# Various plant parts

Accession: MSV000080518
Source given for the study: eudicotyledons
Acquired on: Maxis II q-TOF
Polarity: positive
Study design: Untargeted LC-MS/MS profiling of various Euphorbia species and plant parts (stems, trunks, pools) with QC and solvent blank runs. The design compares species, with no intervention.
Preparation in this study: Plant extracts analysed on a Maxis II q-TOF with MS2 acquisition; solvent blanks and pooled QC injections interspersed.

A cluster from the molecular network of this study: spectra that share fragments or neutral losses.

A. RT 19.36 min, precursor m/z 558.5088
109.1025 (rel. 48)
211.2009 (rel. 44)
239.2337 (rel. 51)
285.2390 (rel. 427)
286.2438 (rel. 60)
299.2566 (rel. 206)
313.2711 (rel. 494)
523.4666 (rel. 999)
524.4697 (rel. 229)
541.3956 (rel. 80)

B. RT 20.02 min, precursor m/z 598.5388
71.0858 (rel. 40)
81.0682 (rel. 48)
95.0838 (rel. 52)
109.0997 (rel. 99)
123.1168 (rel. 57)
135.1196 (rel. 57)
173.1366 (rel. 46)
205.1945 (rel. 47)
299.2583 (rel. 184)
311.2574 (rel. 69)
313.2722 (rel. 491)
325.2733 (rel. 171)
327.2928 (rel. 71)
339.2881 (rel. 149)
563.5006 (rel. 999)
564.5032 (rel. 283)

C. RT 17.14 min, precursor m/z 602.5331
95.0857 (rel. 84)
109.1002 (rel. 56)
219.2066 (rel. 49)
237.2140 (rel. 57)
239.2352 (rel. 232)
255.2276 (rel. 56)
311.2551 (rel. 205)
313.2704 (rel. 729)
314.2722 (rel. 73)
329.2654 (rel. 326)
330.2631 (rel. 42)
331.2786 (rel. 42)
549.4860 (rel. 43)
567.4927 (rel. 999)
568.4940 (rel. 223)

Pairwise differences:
A to C: +44.0244, +C2H4O
A to B: +40.0300, +C3H4

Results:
A: diacylglycerol; DG 30:0; C33H64O5; [M+NH4]+.
C: The ion is C35H72NO6+. Class: Glycerolipids.
B: [M+NH4]+ of DG 33:1, C36H68O5 (rule-based lipid annotation).
